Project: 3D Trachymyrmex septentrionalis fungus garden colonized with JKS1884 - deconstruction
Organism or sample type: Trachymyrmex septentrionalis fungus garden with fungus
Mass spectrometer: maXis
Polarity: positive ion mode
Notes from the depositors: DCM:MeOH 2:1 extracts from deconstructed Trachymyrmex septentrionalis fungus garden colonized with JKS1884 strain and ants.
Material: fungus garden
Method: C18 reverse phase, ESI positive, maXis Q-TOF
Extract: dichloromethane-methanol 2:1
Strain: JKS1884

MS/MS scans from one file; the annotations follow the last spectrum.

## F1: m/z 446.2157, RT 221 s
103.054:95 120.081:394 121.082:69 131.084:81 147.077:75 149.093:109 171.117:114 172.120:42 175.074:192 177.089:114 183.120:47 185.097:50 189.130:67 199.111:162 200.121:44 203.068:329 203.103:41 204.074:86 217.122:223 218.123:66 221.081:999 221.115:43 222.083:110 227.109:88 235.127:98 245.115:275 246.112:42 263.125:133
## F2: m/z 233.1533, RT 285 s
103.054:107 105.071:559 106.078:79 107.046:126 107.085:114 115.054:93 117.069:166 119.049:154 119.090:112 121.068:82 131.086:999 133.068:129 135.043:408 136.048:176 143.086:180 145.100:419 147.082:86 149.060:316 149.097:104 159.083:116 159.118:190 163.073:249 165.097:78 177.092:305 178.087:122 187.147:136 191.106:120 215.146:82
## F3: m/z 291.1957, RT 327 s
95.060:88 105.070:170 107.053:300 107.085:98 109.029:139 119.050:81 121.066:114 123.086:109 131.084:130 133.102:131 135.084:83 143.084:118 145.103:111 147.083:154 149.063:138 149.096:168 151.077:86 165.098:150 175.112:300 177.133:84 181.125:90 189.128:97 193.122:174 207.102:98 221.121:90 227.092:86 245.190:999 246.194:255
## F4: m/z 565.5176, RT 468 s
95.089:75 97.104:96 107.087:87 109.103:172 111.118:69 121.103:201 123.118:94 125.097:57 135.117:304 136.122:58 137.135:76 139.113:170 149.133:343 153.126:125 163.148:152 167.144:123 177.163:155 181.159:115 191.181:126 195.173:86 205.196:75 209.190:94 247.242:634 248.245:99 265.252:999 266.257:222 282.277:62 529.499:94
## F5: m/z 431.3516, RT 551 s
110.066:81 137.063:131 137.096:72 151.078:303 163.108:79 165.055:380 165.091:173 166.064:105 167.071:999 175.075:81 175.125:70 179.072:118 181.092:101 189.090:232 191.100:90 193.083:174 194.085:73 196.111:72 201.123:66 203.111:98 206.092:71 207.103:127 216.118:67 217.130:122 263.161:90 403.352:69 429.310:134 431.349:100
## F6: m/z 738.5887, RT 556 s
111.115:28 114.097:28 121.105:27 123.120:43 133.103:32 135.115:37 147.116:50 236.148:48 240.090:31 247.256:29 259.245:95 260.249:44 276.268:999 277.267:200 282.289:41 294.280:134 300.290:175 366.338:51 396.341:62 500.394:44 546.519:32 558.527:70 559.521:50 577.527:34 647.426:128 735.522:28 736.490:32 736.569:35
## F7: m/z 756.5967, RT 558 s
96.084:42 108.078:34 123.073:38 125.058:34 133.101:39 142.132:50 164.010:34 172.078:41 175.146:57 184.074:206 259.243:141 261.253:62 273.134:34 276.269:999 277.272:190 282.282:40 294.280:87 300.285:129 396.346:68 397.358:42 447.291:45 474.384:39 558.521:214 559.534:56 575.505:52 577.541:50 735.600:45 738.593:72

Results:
F1 (446.2157): Composition C24H32NO7+; not identified further.
Peak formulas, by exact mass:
  m/z 246.112 C14H16NO3+
  m/z 221.081 C12H13O4+
  m/z 217.122 C14H17O2+
  m/z 199.111 C14H15O+
  m/z 185.097 C13H13O+
  m/z 171.117 C13H15+
  m/z 103.054 C8H7+
F2 (233.1533): Composition C15H21O2+; not identified further. This ion alone may not settle the call.
Peak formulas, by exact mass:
  m/z 177.092 C11H13O2+ (C4H8 lost)
  m/z 149.097 C10H13O+ (C5H8O lost)
  m/z 149.060 C9H9O2+ (C6H12 lost)
  m/z 143.086 C11H11+ (C4H10O2 lost)
  m/z 135.043 C8H7O2+ (C7H14 lost)
  m/z 131.086 C10H11+
  m/z 119.049 C8H7O+
  m/z 117.069 C9H9+
  m/z 115.054 C9H7+
  m/z 107.085 C8H11+
  m/z 103.054 C8H7+
F3 (291.1957): Composition C18H27O3+; not identified further.
Peak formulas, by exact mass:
  m/z 245.190 C17H25O+ (CH2O2 lost)
  m/z 207.102 C12H15O3+ (C6H12 lost)
  m/z 193.122 C12H17O2+ (C6H10O lost)
  m/z 189.128 C13H17O+
  m/z 175.112 C12H15O+
  m/z 151.077 C9H11O2+
  m/z 149.096 C10H13O+
  m/z 133.102 C10H13+
  m/z 119.050 C8H7O+
  m/z 109.029 C6H5O2+
  m/z 107.085 C8H11+
  m/z 105.070 C8H9+
F4 (565.5176): Composition C36H69O4+; not identified further. Likely class: Fatty Acyls.
Peak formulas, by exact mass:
  m/z 529.499 C36H65O2+ (2 H2O lost)
  m/z 265.252 C18H33O+
  m/z 247.242 C18H31+
  m/z 209.190 C14H25O+
  m/z 205.196 C15H25+
  m/z 181.159 C12H21O+
  m/z 177.163 C13H21+
  m/z 167.144 C11H19O+
  m/z 163.148 C12H19+
  m/z 149.133 C11H17+
  m/z 135.117 C10H15+
  m/z 123.118 C9H15+
  m/z 111.118 C8H15+
F5 (431.3516): Composition C28H47O3+; not identified further.
Peak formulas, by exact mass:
  m/z 431.349 precursor
  m/z 207.103 C12H15O3+
  m/z 175.075 C11H11O2+
  m/z 167.071 C9H11O3+
  m/z 165.091 C10H13O2+
  m/z 165.055 C9H9O3+
  m/z 137.096 C9H13O+
F6 (738.5887): Composition C43H80NO8+; not identified further. Likely class: Sphingolipids.
Peak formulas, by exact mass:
  m/z 558.527 C37H68NO2+
  m/z 500.394 C28H54NO6+
  m/z 366.338 C23H44NO2+
  m/z 300.290 C18H38NO2+
  m/z 294.280 C19H36NO+
  m/z 276.268 C19H34N+
  m/z 236.148 C10H22NO5+
  m/z 147.116 C11H15+
F7 (756.5967): Likely formula C43H81NO9 ([M+H]+, ion C43H82NO9+). Likely class: Sphingolipids.
Peak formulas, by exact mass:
  m/z 738.593 C43H80NO8+ (H2O lost)
  m/z 575.505 C37H67O4+
  m/z 396.346 C24H46NO3+
  m/z 294.280 C19H36NO+
  m/z 276.269 C19H34N+
  m/z 259.243 C19H31+
  m/z 184.074 C9H12O4+•
